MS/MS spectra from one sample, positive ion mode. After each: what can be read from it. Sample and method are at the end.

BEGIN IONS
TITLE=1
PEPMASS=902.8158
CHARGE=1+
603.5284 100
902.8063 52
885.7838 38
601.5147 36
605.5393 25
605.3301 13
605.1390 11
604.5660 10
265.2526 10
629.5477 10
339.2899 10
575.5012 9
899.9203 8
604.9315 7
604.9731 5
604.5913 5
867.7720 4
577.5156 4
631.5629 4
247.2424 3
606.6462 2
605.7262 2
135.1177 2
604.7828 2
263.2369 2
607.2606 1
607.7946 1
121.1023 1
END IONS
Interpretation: Level 4: C57H108NO6+. Eluted at 10.7 min.
Peak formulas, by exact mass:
- 265.2526 = C18H33O+
- 339.2899 = C21H39O3+
- 575.5012 = C37H67O4+
- 603.5284 = C38H69NO4+•
- 604.5660 = C39H74NO3+
- 605.5393 = C38H71NO4+•
- 629.5477 = C41H73O4+

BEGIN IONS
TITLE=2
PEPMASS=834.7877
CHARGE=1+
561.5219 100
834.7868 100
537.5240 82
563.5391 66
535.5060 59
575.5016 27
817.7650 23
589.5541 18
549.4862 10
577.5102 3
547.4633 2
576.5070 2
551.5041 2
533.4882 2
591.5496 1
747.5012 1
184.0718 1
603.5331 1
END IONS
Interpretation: C53H104NO5+; most likely C53H100O5 as [M+NH4]+. No structure assigned. Likely class: Glycerolipids. Eluted at 10.8 min.
Peak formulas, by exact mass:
- 535.5060 = C35H67O3+
- 537.5240 = C35H69O3+
- 549.4862 = C35H65O4+
- 561.5219 = C37H69O3+
- 563.5391 = C37H71O3+
- 589.5541 = C39H73O3+
- 817.7650 = C53H101O5+ (NH3 lost)
- 834.7868 = precursor

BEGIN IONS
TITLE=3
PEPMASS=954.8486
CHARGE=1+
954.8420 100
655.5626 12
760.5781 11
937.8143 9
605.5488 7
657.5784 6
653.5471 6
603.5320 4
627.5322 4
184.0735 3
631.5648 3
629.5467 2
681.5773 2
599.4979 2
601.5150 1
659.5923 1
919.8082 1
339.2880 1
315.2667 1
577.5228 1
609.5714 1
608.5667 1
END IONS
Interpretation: Level 4: C61H112NO6+. Eluted at 10.8 min.
Peak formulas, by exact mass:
- 184.0735 = C9H12O4+•
- 315.2667 = C22H35O+
- 339.2880 = C21H39O3+
- 577.5228 = C37H69O4+
- 603.5320 = C39H71O4+
- 605.5488 = C39H73O4+
- 608.5667 = C38H74NO4+
- 627.5322 = C41H71O4+
- 631.5648 = C41H75O4+
- 653.5471 = C43H73O4+
- 655.5626 = C43H75O4+
- 657.5784 = C43H77O4+
- 919.8082 = C61H107O5+ (H2O + NH3 lost)
- 954.8420 = precursor

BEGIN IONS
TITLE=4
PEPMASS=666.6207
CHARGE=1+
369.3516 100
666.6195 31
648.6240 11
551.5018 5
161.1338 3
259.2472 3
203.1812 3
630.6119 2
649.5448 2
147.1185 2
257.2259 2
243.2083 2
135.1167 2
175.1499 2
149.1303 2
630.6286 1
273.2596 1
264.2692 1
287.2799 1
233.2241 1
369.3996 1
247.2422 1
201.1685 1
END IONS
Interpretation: Fragments are those of a cholesteryl ester. Mass fits CE 18:2, C45H76O2, as [M+NH4]+. Eluted at 10.8 min.
Peak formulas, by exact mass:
- 369.3516 = C27H45+
- 666.6195 = precursor

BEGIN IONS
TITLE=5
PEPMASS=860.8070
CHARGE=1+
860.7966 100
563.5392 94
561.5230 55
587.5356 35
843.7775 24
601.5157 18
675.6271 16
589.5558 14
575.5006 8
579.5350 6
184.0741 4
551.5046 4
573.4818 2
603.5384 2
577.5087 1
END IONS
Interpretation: C55H106NO5+; most likely C55H102O5 as [M+NH4]+. No structure assigned. Likely class: Glycerolipids. Eluted at 10.8 min.
Peak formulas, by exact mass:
- 551.5046 = C35H67O4+
- 561.5230 = C37H69O3+
- 563.5392 = C37H71O3+
- 575.5006 = C37H67O4+
- 579.5350 = C37H71O4+
- 589.5558 = C39H73O3+
- 675.6271 = C44H83O4+
- 843.7775 = C55H103O5+ (NH3 lost)

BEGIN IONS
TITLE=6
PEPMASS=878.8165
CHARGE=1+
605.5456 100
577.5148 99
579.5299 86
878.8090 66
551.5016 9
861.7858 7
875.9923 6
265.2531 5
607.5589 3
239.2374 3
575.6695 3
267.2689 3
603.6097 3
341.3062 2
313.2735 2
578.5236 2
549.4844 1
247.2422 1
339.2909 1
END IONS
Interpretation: Level 3: TG 52:1 | C55H104O6 | [M+NH4]+. Eluted at 10.8 min.
Peak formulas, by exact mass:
- 265.2531 = C18H33O+
- 551.5016 = C35H67O4+
- 878.8090 = precursor

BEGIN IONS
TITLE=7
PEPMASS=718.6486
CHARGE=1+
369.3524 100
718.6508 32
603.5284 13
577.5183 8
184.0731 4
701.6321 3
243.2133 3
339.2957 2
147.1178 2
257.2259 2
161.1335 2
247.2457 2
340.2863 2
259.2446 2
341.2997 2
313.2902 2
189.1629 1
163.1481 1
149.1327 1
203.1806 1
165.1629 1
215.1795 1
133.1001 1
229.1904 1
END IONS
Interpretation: Lipid: CE 22:4 (C49H80O2, [M+NH4]+). Eluted at 10.9 min.
Peak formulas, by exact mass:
- 369.3524 = C27H45+
- 718.6508 = precursor

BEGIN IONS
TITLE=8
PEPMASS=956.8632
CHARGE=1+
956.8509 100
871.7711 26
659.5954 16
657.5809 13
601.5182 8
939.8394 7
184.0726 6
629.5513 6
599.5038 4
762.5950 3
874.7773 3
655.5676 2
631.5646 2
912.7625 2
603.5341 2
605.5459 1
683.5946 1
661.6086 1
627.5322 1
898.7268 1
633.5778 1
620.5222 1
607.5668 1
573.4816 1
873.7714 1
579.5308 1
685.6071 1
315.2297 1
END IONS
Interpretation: [M+NH4]+ of TG 58:4, C61H110O6 (rule-based lipid annotation). Eluted at 11.0 min.
Peak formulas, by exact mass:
- 599.5038 = C39H67O4+
- 601.5182 = C39H69O4+
- 603.5341 = C39H71O4+
- 629.5513 = C41H73O4+
- 631.5646 = C41H75O4+
- 655.5676 = C43H75O4+
- 657.5809 = C43H77O4+
- 659.5954 = C43H79O4+
- 683.5946 = C45H79O4+
- 871.7711 = C56H103O6+ (C5H11N lost)
- 874.7773 = C59H102O4+•
- 939.8394 = C61H111O6+ (NH3 lost)

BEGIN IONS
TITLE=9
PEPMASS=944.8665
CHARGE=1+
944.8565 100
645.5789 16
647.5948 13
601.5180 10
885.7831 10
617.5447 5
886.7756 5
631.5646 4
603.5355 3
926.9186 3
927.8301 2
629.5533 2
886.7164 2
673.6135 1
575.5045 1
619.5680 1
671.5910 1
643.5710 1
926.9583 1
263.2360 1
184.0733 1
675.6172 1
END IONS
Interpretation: The ion is C60H114NO6+. Likely class: Glycerolipids. Eluted at 11.1 min.
Peak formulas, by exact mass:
- 575.5045 = C37H67O4+
- 601.5180 = C39H69O4+
- 603.5355 = C39H71O4+
- 619.5680 = C40H75O4+
- 629.5533 = C41H73O4+
- 631.5646 = C41H75O4+
- 643.5710 = C42H75O4+
- 645.5789 = C42H77O4+
- 647.5948 = C42H79O4+
- 673.6135 = C44H81O4+
- 944.8565 = precursor

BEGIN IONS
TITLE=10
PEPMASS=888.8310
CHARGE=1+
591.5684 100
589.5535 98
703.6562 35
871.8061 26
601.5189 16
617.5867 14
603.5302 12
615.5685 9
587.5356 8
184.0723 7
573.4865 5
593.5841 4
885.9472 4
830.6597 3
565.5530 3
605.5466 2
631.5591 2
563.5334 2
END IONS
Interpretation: Tentative composition C57H110NO5+. Eluted at 11.1 min.
Peak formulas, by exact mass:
- 589.5535 = C39H73O3+
- 591.5684 = C39H75O3+
- 593.5841 = C39H77O3+
- 615.5685 = C41H75O3+
- 617.5867 = C41H77O3+
- 703.6562 = C46H87O4+

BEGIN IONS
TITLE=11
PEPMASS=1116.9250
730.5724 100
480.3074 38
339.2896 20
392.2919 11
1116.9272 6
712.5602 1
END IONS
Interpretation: Unassigned. Eluted at 11.2 min.

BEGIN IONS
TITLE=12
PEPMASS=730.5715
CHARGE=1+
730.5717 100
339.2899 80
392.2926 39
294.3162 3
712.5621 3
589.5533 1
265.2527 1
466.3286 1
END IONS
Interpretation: The ion is C41H81NO7P+. Likely class: Glycerophospholipids. Eluted at 11.2 min.
Peak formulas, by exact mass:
- 339.2899 = C21H39O3+
- 392.2926 = C20H43NO4P+
- 730.5717 = precursor

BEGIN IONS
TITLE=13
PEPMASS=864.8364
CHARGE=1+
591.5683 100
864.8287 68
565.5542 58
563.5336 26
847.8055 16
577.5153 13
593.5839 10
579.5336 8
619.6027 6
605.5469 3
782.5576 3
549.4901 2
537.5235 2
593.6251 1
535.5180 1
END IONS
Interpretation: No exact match. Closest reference: TG O-50:1 ([M+NH4]+ 836.8066), shifted by +28.0313 (+C2H4). So [M+NH4]+ of C55H106O5. Suggests C2H4 more (chain two carbons longer, or two methyls). The formula is firmer than the structure. Eluted at 11.3 min.
Peak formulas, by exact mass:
- 537.5235 = C35H69O3+
- 565.5542 = C37H73O3+
- 579.5336 = C37H71O4+
- 591.5683 = C39H75O3+
- 619.6027 = C41H79O3+

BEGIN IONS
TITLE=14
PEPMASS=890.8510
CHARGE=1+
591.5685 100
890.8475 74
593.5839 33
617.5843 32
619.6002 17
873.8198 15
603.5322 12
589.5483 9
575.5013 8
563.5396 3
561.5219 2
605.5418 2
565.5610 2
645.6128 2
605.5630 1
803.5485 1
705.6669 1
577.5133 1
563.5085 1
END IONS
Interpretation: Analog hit: TG 56:2 | [M+NH4]+ | delta -42.0106 | -C2H2O. Ion C57H112NO5+, neutral C57H108O5. The link is tentative. Eluted at 11.3 min.
Peak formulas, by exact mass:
- 561.5219 = C37H69O3+
- 563.5396 = C37H71O3+
- 591.5685 = C39H75O3+
- 593.5839 = C39H77O3+
- 617.5843 = C41H77O3+
- 890.8475 = precursor

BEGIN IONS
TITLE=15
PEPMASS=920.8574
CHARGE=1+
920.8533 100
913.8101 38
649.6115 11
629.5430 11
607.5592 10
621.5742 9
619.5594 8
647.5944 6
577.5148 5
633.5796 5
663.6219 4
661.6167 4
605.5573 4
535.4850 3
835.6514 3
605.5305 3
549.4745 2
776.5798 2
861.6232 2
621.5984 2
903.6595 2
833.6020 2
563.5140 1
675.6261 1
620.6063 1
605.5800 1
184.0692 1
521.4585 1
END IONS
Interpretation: Level 4: C58H114NO6+. Eluted at 11.3 min.
Peak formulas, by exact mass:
- 619.5594 = C39H73NO4+•
- 633.5796 = C41H77O4+
- 647.5944 = C42H79O4+
- 649.6115 = C42H81O4+
- 661.6167 = C43H81O4+

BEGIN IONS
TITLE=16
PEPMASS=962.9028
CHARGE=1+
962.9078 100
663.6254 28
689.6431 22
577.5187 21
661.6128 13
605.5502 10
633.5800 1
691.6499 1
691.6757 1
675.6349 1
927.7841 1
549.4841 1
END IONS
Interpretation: Tentative composition C61H120NO6+. Eluted at 11.6 min.
Peak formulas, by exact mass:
- 577.5187 = C37H69O4+
- 605.5502 = C39H73O4+
- 633.5800 = C41H77O4+
- 661.6128 = C43H81O4+
- 663.6254 = C43H83O4+
- 689.6431 = C45H85O4+
- 962.9078 = precursor

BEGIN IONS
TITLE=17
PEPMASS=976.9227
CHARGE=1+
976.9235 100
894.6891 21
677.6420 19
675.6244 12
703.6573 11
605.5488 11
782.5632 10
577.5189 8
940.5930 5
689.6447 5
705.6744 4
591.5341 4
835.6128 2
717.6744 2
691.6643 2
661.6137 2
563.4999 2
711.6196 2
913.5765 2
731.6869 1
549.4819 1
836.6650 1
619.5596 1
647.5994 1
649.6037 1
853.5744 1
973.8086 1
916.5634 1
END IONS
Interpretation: Level 3: TG 59:1 | C62H118O6 | [M+NH4]+. Eluted at 11.8 min.
Peak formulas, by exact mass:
- 577.5189 = C37H69O4+
- 591.5341 = C38H71O4+
- 605.5488 = C39H73O4+
- 647.5994 = C42H79O4+
- 661.6137 = C43H81O4+
- 677.6420 = C44H85O4+
- 689.6447 = C45H85O4+
- 691.6643 = C45H87O4+
- 703.6573 = C46H87O4+
- 705.6744 = C46H89O4+
- 717.6744 = C47H89O4+
- 976.9235 = precursor

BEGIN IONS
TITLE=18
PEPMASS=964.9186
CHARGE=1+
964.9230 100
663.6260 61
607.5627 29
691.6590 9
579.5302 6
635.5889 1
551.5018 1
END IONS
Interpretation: C61H122NO6+; most likely C61H118O6 as [M+NH4]+. No structure assigned. Likely class: Glycerolipids. Eluted at 11.9 min.
Peak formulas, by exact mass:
- 607.5627 = C39H75O4+
- 663.6260 = C43H83O4+
- 691.6590 = C45H87O4+
- 964.9230 = precursor

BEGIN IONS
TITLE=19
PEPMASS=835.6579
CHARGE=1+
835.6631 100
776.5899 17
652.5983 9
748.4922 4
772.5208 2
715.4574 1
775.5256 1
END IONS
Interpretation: Lipid SM 42:2;O2 (C47H93N2O6P, [M+Na]+); chains and positions are not fixed. Eluted at 12.4 min.
Peak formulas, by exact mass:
- 776.5899 = C44H84NNaO6P+ (C3H9N lost)
- 835.6631 = precursor

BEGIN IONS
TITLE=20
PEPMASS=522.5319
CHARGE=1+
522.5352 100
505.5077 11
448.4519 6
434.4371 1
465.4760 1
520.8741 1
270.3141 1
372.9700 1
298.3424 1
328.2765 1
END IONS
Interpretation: Best formula C33H67N3O as [M+H]+; not identified further. Eluted at 13.2 min.
Peak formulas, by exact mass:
- 270.3141 = C18H40N+
- 434.4371 = C29H56NO+ (C4H12N2 lost)
- 448.4519 = C30H58NO+ (C3H10N2 lost)
- 465.4760 = C30H61N2O+ (C3H7N lost)
- 505.5077 = C33H65N2O+ (NH3 lost)
- 522.5352 = precursor

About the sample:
Source: Mus musculus
Material: sciatic nerve
Genotype: wild type
Method: QTOF positive mode
Strain: BKS (C57BLKS/J)
Time: 36 weeks of age
Treatment: high-fat diet (54% kcal lard)
Project: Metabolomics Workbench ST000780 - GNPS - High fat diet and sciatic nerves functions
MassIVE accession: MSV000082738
